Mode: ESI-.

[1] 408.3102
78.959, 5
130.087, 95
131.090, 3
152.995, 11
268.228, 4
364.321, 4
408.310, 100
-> C24H42NO4-; most likely C24H43NO4 as [M-H]-. No structure assigned. Class: Carboxylic acids and derivatives. Retention 4.9 min. Collision energy 30.

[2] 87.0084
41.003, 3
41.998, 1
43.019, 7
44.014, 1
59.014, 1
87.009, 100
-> The ion is C3H3O3-. Retention 4.9 min. Collision energy 30.

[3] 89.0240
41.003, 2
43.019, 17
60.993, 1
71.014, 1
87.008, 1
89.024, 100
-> Fragment formulas: 71.014 C3H3O2-, 60.993 CHO3-, 43.019 C2H3O-, 41.003 C2HO-. The ion is C3H5O3-. Retention 4.7 min. Collision energy 30.

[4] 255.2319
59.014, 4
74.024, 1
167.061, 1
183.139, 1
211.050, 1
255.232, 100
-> The ion is C16H31O2-. Possibly formed in the source. Retention 4.8 min. Collision energy 30.

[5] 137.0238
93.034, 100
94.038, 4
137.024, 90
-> C7H5O3-; most likely C7H6O3 as [M-H]-. No structure assigned. Retention 4.8 min. Collision energy 30.
Candidates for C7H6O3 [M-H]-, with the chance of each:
  4-Hydroxybenzoic acid, O=C(O)c1ccc(O)cc1: 24%
  Salicylic acid, O=C(O)c1ccccc1O: 15%
  3-oxocyclohexa-1,4-diene-1-carboxylic acid, O=C1C=CCC(C(=O)O)=C1: 3%
  not listed: 58%

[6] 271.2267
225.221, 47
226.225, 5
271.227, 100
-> The ion is C16H31O3-. Class: Fatty Acyls. Retention 4.9 min. Collision energy 30.

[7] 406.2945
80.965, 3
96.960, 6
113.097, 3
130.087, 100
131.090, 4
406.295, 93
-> C24H40NO4-; most likely C24H41NO4 as [M-H]-. No structure assigned. Retention 4.8 min. Collision energy 30.

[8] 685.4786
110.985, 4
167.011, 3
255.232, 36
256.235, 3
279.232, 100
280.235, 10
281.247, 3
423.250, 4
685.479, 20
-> C38H70O8P-; most likely C38H71O8P as [M-H]-. No structure assigned. Class: Glycerophospholipids. Retention 4.7 min. Collision energy 30.
Candidates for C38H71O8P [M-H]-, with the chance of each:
  CCCCCC=CCC=CCCCCCCCC(=O)OCC(COP(=O)(O)OC)OC(=O)CCCCCCCCCCCCCCC (in silico): 13%
  CCCCCCC=CCCCCCCCC(=O)OCC(COP(=O)(O)OC)OC(=O)CCCCCCCC=CCCCCCCCC: 11%
  CCCCCCCC=CCCCCCCCC(=O)OCC(COP(=O)(O)OC)OC(=O)CCCCCCCC=CCCCCCCC: 4%
  not listed: 72%

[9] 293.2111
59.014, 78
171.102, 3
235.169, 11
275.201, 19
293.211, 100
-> The ion is C18H29O3-. Retention 4.8 min. Collision energy 30.

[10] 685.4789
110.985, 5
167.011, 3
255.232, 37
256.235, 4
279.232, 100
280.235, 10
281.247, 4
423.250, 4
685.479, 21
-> C38H70O8P-; most likely C38H71O8P as [M-H]-. No structure assigned. Class: Glycerophospholipids. Retention 4.8 min. Collision energy 30.
Candidates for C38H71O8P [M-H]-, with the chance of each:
  CCCCCC=CCC=CCCCCCCCC(=O)OCC(COP(=O)(O)OC)OC(=O)CCCCCCCCCCCCCCC (in silico): 13%
  CCCCCCC=CCCCCCCCC(=O)OCC(COP(=O)(O)OC)OC(=O)CCCCCCCC=CCCCCCCCC: 11%
  CCCCCCCC=CCCCCCCCC(=O)OCC(COP(=O)(O)OC)OC(=O)CCCCCCCC=CCCCCCCC: 4%
  not listed: 72%

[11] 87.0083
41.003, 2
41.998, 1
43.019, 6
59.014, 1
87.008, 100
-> The ion is C3H3O3-. Retention 4.7 min. Collision energy 30.

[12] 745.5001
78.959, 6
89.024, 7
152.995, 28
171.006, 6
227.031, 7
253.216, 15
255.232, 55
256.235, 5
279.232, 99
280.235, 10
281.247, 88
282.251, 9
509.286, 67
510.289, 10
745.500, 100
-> Fragment formulas: 281.247 C18H33O2-, 279.232 C18H31O2-. Level 3: PG 16:0_18:2 | C40H75O10P | [M-H]-. Retention 4.8 min. Collision energy 30.

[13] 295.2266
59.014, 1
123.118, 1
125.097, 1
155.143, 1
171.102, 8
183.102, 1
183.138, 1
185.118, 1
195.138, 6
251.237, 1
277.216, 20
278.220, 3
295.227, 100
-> Fragments: 277.216 C18H29O2-, 195.138 C12H19O2-, 171.102 C9H15O3-. The ion is C18H31O3-. Class: Fatty Acyls. Retention 4.8 min. Collision energy 30.

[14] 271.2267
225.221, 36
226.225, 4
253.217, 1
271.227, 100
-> The ion is C16H31O3-. Retention 4.8 min. Collision energy 30.

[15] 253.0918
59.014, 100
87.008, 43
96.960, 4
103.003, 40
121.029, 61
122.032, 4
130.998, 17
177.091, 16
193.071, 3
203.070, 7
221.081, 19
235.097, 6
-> The ion is C9H17O8-. Retention 4.8 min. Collision energy 30.
Candidates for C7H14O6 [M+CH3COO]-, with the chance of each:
  Quebrachitol, COC1C(O)C(O)C(O)C(O)C1O: 10%
  Methyl beta-galactoside, COC1OC(CO)C(O)C(O)C1O: 4%
  not listed: 86%

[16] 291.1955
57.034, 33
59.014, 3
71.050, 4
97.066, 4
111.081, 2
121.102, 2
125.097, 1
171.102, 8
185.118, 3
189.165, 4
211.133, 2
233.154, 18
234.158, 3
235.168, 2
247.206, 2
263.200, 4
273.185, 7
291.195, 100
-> Peaks explained: 233.154 C15H21O2-, 171.102 C9H15O3-, 57.034 C3H5O-. The ion is C18H27O3-. Class: Fatty Acyls. Retention 4.8 min. Collision energy 30.

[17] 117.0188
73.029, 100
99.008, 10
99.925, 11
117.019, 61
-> Assigned ions: 99.008 C4H3O3-, 73.029 C3H5O2-. C4H5O4-; most likely C4H6O4 as [M-H]-. No structure assigned. Retention 4.8 min. Collision energy 30.
Candidates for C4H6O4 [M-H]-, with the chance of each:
  Succinic acid, O=C(O)CCC(=O)O: 37%
  not listed: 63%

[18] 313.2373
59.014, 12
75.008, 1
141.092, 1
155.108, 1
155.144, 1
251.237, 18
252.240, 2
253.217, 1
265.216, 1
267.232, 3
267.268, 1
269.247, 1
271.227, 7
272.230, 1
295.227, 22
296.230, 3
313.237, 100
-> Assigned ions: 295.227 C18H31O3-, 251.237 C17H31O-, 59.014 C2H3O2-. The ion is C18H33O4-. Retention 4.8 min. Collision energy 30.

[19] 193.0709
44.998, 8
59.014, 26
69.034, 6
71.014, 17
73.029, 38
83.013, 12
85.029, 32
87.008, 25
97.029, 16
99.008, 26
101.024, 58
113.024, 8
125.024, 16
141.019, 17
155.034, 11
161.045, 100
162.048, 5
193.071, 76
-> C7H14O6, [M-H]-: Quebrachitol or an isomer (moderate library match). COC1C(O)C(O)C(O)C(O)C1O. (Organic oxygen compounds > Organooxygen compounds). Retention 4.9 min. Collision energy 30.

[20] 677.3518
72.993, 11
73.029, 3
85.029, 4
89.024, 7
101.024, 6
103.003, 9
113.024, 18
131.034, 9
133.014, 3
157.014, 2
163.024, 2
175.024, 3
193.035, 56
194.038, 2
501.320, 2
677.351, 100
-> Peaks explained: 193.035 C6H9O7-, 131.034 C5H7O4-, 113.024 C5H5O3-, 101.024 C4H5O3-, 89.024 C3H5O3-, 72.993 C2HO3-. Level 3: C36H54O12 | [M-H]- | Medicagenic acid 3-O-b-D-glucuronide or isomer | CC1(C)CCC2(C(=O)O)CCC3(C)C(=CCC4C5(C)CC(O)C(OC6OC(C(=O)O)C(O)C(O)C6O)C(C)(C(=O)O)C5CCC43C)C2C1. Class: Lipids and lipid-like molecules > Steroids and steroid derivatives. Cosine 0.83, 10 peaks. Retention 4.8 min. Collision energy 30.

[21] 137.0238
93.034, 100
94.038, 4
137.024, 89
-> C7H5O3-; most likely C7H6O3 as [M-H]-. No structure assigned. Retention 4.7 min. Collision energy 30.
Candidates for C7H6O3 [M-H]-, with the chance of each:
  4-Hydroxybenzoic acid, O=C(O)c1ccc(O)cc1: 24%
  Salicylic acid, O=C(O)c1ccccc1O: 15%
  3-oxocyclohexa-1,4-diene-1-carboxylic acid, O=C1C=CCC(C(=O)O)=C1: 3%
  not listed: 58%

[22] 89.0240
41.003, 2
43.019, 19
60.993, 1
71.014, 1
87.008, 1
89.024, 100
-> Assigned ions: 43.019 C2H3O-, 41.003 C2HO-. The ion is C3H5O3-. Retention 4.8 min. Collision energy 30.

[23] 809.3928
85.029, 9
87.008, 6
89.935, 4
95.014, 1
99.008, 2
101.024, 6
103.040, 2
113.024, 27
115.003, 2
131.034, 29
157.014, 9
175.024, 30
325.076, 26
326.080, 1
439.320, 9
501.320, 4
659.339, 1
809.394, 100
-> Assigned ions: 439.320 C29H43O3-, 325.076 C11H17O11-, 175.024 C6H7O6-, 157.014 C6H5O5-, 131.034 C5H7O4-, 113.024 C5H5O3-. C41H61O16-; most likely C41H62O16 as [M-H]-. No structure assigned. Retention 4.9 min. Collision energy 30.

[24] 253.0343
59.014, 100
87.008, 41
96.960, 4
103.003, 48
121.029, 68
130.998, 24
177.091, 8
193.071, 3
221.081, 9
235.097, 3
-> The ion is C11H9O7-. Retention 4.7 min. Collision energy 30.

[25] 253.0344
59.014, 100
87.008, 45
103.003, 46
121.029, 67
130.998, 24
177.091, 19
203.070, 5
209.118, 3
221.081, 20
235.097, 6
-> The ion is C11H9O7-. Class: Benzene and substituted derivatives. Retention 4.8 min. Collision energy 30.

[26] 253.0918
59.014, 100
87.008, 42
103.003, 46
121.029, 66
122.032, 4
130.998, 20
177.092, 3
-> The ion is C9H17O8-. Retention 4.9 min. Collision energy 30.
Candidates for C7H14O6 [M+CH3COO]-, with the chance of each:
  Quebrachitol, COC1C(O)C(O)C(O)C(O)C1O: 10%
  Methyl beta-galactoside, COC1OC(CO)C(O)C(O)C1O: 4%
  not listed: 86%

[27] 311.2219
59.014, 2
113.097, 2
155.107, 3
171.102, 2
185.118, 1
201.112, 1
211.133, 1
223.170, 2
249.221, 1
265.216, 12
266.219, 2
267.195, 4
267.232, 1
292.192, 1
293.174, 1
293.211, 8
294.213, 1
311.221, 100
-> The ion is C18H31O4-. Retention 4.7 min. Collision energy 30.

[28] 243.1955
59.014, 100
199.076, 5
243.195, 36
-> The ion is C14H27O3-. Class: Fatty Acyls. Retention 4.8 min. Collision energy 30.

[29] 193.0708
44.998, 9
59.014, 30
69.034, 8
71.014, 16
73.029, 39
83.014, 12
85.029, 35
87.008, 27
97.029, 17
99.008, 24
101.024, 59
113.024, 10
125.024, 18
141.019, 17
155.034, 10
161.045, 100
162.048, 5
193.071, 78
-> Losses: CH4O (methanol) to 161.045. [M-H]- of C7H14O6. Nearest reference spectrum Quebrachitol, COC1C(O)C(O)C(O)C(O)C1O; the fit is partial, so an isomer is as likely. Retention 4.8 min. Collision energy 30.

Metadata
Organism: Medicago sativa (alfalfa silage)
Mass spectrometer: Thermo Orbitrap Exploris 120
Preparation in this study: Freeze-dried silage extracted with methanol:acetonitrile:water (2:2:1) with internal standards, sonicated. Kinetex C18 UPLC, Orbitrap Exploris 120, positive and negative ESI, data-dependent MS/MS.
Treatment: no inoculation (water spray control)
Method: negative mode
Material: alfalfa silage
Sample: factor: No inoculation; chromatography: Reversed phase; Phenomenex Kinetex HILIC (50 x 2.1 mm, 2.6 μm)
Study: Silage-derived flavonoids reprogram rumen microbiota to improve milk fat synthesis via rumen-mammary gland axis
